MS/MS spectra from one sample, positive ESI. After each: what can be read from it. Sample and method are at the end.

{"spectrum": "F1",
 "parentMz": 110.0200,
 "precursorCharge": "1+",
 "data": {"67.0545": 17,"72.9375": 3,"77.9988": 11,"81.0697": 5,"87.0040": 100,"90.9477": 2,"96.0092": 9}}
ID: Not annotated. Eluted at 403 s.

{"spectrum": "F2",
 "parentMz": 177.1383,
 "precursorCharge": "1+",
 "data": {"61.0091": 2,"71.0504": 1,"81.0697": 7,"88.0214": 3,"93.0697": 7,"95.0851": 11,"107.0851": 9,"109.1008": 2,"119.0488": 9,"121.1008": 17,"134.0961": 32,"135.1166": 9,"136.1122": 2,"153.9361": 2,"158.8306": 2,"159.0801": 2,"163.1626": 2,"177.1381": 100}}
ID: Likely formula C11H16N2 ([M+H]+, ion C11H17N2+). Confidence 0.89. Eluted at 406 s.
Peak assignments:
81.0697 = C6H9+ (loss of C5H8N2)
93.0697 = C7H9+ (loss of C4H8N2)
95.0851 = C7H11+ (loss of C4H6N2)
107.0851 = C8H11+ (loss of C3H6N2)
109.1008 = C8H13+ (loss of C3H4N2)
121.1008 = C9H13+ (loss of C2H4N2)
134.0961 = C9H12N+ (loss of C2H5N)
135.1166 = C10H15+ (loss of CH2N2)
136.1122 = C9H14N+ (loss of C2H3N)
177.1381 = precursor
Chance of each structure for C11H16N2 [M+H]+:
1-(3-Methylphenyl)piperazine, Cc1cccc(N2CCNCC2)c1, p=0.10
1-(4-methylphenyl)piperazine, Cc1ccc(N2CCNCC2)cc1, p=0.06
Ortho-Methylphenylpiperazine, Cc1ccccc1N1CCNCC1, p=0.04
not listed, p=0.80

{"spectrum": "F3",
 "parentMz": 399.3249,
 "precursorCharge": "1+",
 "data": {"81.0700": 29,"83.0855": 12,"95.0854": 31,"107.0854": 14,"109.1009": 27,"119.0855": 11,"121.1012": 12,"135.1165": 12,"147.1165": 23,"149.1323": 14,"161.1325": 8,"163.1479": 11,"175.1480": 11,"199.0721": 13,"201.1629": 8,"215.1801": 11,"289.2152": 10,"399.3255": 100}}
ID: Ion formula C27H43O2+; adduct and structure open. Class: Steroids and steroid derivatives. Confidence 1.00. Eluted at 409 s.
Peak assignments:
81.0700 = C6H9+
83.0855 = C6H11+
95.0854 = C7H11+
107.0854 = C8H11+
109.1009 = C8H13+
119.0855 = C9H11+
121.1012 = C9H13+
135.1165 = C10H15+
147.1165 = C11H15+
149.1323 = C11H17+
161.1325 = C12H17+
163.1479 = C12H19+
175.1480 = C13H19+
201.1629 = C15H21+
215.1801 = C16H23+
289.2152 = C19H29O2+
399.3255 = precursor
Chance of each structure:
3-hydroxy-5-cholestenoic acid, CC(CCCC(C)C1CCC2C3CC=C4CC(O)CCC4(C)C3CCC12C)C(=O)O as [M+H-H2O]+, p=0.07
3beta,7beta-Dihydroxy-5beta-cholestan-26-oic acid, CC(CCCC(C)C1CCC2C3C(O)CC4CC(O)CCC4(C)C3CCC12C)C(=O)O as [M+H-2H2O]+, p=0.06
not listed, p=0.87

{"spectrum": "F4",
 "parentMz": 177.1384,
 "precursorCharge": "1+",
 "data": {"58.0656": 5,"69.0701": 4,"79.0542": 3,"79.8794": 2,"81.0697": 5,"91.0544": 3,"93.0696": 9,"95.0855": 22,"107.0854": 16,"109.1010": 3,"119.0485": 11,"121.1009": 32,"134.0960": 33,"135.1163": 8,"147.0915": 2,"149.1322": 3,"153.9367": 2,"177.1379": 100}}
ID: Likely formula C11H16N2 ([M+H]+, ion C11H17N2+). Confidence 0.89. Eluted at 417 s.
Peak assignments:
58.0656 = C3H8N+
69.0701 = C5H9+
79.0542 = C6H7+ (loss of C5H10N2)
81.0697 = C6H9+ (loss of C5H8N2)
91.0544 = C7H7+ (loss of C4H10N2)
93.0696 = C7H9+ (loss of C4H8N2)
95.0855 = C7H11+ (loss of C4H6N2)
107.0854 = C8H11+ (loss of C3H6N2)
109.1010 = C8H13+ (loss of C3H4N2)
121.1009 = C9H13+ (loss of C2H4N2)
134.0960 = C9H12N+ (loss of C2H5N)
135.1163 = C10H15+ (loss of CH2N2)
147.0915 = C9H11N2+ (loss of C2H6)
177.1379 = precursor
Chance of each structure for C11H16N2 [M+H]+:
1-(3-Methylphenyl)piperazine, Cc1cccc(N2CCNCC2)c1, p=0.10
1-(4-methylphenyl)piperazine, Cc1ccc(N2CCNCC2)cc1, p=0.06
Ortho-Methylphenylpiperazine, Cc1ccccc1N1CCNCC1, p=0.04
not listed, p=0.80

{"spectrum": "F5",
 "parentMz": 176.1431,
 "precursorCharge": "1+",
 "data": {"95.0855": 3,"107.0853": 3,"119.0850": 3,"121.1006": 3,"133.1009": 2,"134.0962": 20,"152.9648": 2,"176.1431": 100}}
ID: Ion formula C12H18N+; adduct and structure open. Confidence 0.99. Eluted at 430 s.
Peak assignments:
95.0855 = C7H11+ (loss of C5H7N)
107.0853 = C8H11+ (loss of C4H7N)
119.0850 = C9H11+ (loss of C3H7N)
121.1006 = C9H13+ (loss of C3H5N)
133.1009 = C10H13+ (loss of C2H5N)
134.0962 = C9H12N+ (loss of C3H6)
176.1431 = precursor

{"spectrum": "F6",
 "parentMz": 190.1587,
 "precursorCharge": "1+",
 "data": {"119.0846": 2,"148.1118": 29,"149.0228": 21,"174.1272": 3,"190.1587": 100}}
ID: Ion formula C13H20N+; adduct and structure open. Confidence 1.00. Eluted at 431 s.
Peak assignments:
119.0846 = C9H11+ (loss of C4H9N)
148.1118 = C10H14N+ (loss of C3H6)
174.1272 = C12H16N+ (loss of CH4)
190.1587 = precursor
Chance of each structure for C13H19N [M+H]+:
3,3-dimethyl-6-propan-2-yl-1,2-dihydroindole, CC(C)c1ccc2c(c1)NCC2(C)C, p=0.04
2-methyl-8-propan-2-yl-1,2,3,4-tetrahydroquinoline, CC1CCc2cccc(C(C)C)c2N1, p=0.04
3,3-dimethyl-7-propan-2-yl-1,2-dihydroindole, CC(C)c1cccc2c1NCC2(C)C, p=0.04
not listed, p=0.88

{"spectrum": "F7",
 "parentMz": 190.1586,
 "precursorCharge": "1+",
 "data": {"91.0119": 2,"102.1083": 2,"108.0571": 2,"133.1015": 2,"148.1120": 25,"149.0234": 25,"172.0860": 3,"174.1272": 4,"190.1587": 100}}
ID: Ion formula C13H20N+; adduct and structure open. Confidence 1.00. Eluted at 441 s.
Peak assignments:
133.1015 = C10H13+ (loss of C3H7N)
148.1120 = C10H14N+ (loss of C3H6)
174.1272 = C12H16N+ (loss of CH4)
190.1587 = precursor
Chance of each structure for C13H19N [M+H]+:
3,3-dimethyl-6-propan-2-yl-1,2-dihydroindole, CC(C)c1ccc2c(c1)NCC2(C)C, p=0.04
2-methyl-8-propan-2-yl-1,2,3,4-tetrahydroquinoline, CC1CCc2cccc(C(C)C)c2N1, p=0.04
3,3-dimethyl-7-propan-2-yl-1,2-dihydroindole, CC(C)c1cccc2c1NCC2(C)C, p=0.04
not listed, p=0.88

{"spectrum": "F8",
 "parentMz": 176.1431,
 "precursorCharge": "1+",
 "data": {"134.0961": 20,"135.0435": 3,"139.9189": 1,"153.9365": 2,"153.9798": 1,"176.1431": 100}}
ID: Ion formula C12H18N+; adduct and structure open. Confidence 0.98. Eluted at 443 s.
Peak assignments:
134.0961 = C9H12N+ (loss of C3H6)
176.1431 = precursor

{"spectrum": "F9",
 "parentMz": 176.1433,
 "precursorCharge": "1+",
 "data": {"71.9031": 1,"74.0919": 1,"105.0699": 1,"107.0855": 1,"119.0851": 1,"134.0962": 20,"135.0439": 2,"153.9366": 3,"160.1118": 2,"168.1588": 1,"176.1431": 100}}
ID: Ion formula C12H18N+; adduct and structure open. Confidence 1.00. Eluted at 462 s.
Peak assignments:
105.0699 = C8H9+ (loss of C4H9N)
107.0855 = C8H11+ (loss of C4H7N)
119.0851 = C9H11+ (loss of C3H7N)
134.0962 = C9H12N+ (loss of C3H6)
160.1118 = C11H14N+ (loss of CH4)
176.1431 = precursor

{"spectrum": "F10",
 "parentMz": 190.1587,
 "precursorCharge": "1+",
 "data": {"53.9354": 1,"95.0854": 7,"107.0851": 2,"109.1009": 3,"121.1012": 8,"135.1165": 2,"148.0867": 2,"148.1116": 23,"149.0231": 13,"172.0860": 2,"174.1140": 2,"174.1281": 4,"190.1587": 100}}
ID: Ion formula C13H20N+; adduct and structure open. Confidence 0.97. Eluted at 465 s.
Peak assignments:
95.0854 = C7H11+ (loss of C6H9N)
107.0851 = C8H11+ (loss of C5H9N)
109.1009 = C8H13+ (loss of C5H7N)
121.1012 = C9H13+ (loss of C4H7N)
135.1165 = C10H15+ (loss of C3H5N)
148.1116 = C10H14N+ (loss of C3H6)
174.1281 = C12H16N+ (loss of CH4)
190.1587 = precursor

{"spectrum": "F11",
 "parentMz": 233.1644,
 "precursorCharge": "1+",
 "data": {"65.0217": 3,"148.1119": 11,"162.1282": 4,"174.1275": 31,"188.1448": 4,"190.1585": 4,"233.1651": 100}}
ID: Likely formula C14H20N2O ([M+H]+, ion C14H21N2O+). Confidence 0.80. Eluted at 469 s.
Peak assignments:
148.1119 = C10H14N+ (loss of C4H7NO)
162.1282 = C11H16N+ (loss of C3H5NO)
174.1275 = C12H16N+ (loss of C2H5NO)
190.1585 = C13H20N+ (loss of HNCO)
233.1651 = precursor

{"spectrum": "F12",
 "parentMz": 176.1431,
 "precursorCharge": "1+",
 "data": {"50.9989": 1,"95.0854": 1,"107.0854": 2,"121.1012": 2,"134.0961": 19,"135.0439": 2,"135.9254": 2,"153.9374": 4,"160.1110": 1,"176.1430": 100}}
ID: Ion formula C12H18N+; adduct and structure open. Confidence 0.99. Eluted at 473 s.
Peak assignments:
95.0854 = C7H11+ (loss of C5H7N)
107.0854 = C8H11+ (loss of C4H7N)
121.1012 = C9H13+ (loss of C3H5N)
134.0961 = C9H12N+ (loss of C3H6)
160.1110 = C11H14N+ (loss of CH4)
176.1430 = precursor

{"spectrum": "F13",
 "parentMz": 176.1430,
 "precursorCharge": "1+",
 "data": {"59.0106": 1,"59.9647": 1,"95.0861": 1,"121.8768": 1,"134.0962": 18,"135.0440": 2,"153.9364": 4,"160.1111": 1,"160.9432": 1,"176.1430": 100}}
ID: Ion formula C12H18N+; adduct and structure open. Confidence 1.00. Eluted at 486 s.
Peak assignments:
95.0861 = C7H11+ (loss of C5H7N)
134.0962 = C9H12N+ (loss of C3H6)
160.1111 = C11H14N+ (loss of CH4)
176.1430 = precursor

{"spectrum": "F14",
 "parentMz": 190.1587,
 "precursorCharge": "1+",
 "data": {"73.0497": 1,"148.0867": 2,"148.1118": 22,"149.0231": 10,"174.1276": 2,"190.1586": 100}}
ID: Ion formula C13H20N+; adduct and structure open. Confidence 1.00. Eluted at 495 s.
Peak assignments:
148.1118 = C10H14N+ (loss of C3H6)
174.1276 = C12H16N+ (loss of CH4)
190.1586 = precursor
Chance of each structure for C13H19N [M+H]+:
3,3-dimethyl-6-propan-2-yl-1,2-dihydroindole, CC(C)c1ccc2c(c1)NCC2(C)C, p=0.04
2-methyl-8-propan-2-yl-1,2,3,4-tetrahydroquinoline, CC1CCc2cccc(C(C)C)c2N1, p=0.04
3,3-dimethyl-7-propan-2-yl-1,2-dihydroindole, CC(C)c1cccc2c1NCC2(C)C, p=0.04
not listed, p=0.88

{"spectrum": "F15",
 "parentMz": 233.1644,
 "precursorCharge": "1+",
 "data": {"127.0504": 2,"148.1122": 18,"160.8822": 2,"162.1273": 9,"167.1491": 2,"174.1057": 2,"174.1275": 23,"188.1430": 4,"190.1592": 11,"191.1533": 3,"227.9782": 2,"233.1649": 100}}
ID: Likely formula C14H20N2O ([M+H]+, ion C14H21N2O+). Confidence 0.78. Eluted at 501 s.
Peak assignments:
148.1122 = C10H14N+ (loss of C4H7NO)
162.1273 = C11H16N+ (loss of C3H5NO)
174.1275 = C12H16N+ (loss of C2H5NO)
188.1430 = C13H18N+ (loss of CH3NO)
190.1592 = C13H20N+ (loss of HNCO)
191.1533 = C12H19N2+ (loss of C2H2O)
233.1649 = precursor

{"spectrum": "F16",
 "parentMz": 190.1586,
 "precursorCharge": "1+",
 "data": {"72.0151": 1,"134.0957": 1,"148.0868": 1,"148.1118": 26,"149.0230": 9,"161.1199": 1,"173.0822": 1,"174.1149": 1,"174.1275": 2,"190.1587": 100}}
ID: Ion formula C13H20N+; adduct and structure open. Confidence 1.00. Eluted at 505 s.
Peak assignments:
134.0957 = C9H12N+ (loss of C4H8)
148.1118 = C10H14N+ (loss of C3H6)
174.1275 = C12H16N+ (loss of CH4)
190.1587 = precursor
Chance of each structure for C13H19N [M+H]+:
3,3-dimethyl-6-propan-2-yl-1,2-dihydroindole, CC(C)c1ccc2c(c1)NCC2(C)C, p=0.04
2-methyl-8-propan-2-yl-1,2,3,4-tetrahydroquinoline, CC1CCc2cccc(C(C)C)c2N1, p=0.04
3,3-dimethyl-7-propan-2-yl-1,2-dihydroindole, CC(C)c1cccc2c1NCC2(C)C, p=0.04
not listed, p=0.88

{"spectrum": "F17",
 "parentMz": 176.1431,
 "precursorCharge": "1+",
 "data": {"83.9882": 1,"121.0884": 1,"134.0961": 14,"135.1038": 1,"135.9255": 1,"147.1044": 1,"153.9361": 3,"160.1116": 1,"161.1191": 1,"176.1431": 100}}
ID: Ion formula C12H18N+; adduct and structure open. Confidence 1.00. Eluted at 507 s.
Peak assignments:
134.0961 = C9H12N+ (loss of C3H6)
160.1116 = C11H14N+ (loss of CH4)
176.1431 = precursor

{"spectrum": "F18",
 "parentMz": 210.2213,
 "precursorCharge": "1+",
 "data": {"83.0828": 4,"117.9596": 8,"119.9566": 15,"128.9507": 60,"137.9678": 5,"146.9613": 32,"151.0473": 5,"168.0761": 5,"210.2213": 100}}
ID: No annotation. Eluted at 510 s.

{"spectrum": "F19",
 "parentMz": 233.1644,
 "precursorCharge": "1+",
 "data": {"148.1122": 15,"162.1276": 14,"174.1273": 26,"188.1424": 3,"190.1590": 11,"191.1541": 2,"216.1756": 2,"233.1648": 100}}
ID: Likely formula C14H20N2O ([M+H]+, ion C14H21N2O+). Confidence 0.80. Eluted at 512 s.
Peak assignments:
148.1122 = C10H14N+ (loss of C4H7NO)
162.1276 = C11H16N+ (loss of C3H5NO)
174.1273 = C12H16N+ (loss of C2H5NO)
188.1424 = C13H18N+ (loss of CH3NO)
190.1590 = C13H20N+ (loss of HNCO)
191.1541 = C12H19N2+ (loss of C2H2O)
233.1648 = precursor

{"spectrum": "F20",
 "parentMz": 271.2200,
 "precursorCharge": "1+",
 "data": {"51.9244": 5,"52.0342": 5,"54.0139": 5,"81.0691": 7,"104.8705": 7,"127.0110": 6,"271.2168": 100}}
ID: No annotation. Eluted at 517 s.

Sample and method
Organism or sample type: Rattus norvegicus
MS platform: Q Exactive
Study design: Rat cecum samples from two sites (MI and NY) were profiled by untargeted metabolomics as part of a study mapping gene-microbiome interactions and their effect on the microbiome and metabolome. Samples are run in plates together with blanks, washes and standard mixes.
Run details: method: C18 reverse phase, positive mode, Q Exactive; setting: site MI; extract: 50% MeOH; material: cecum
Title: CMI - SEED - Cecum Metabolomics
Tags: rat, cecum, SEED, CMI
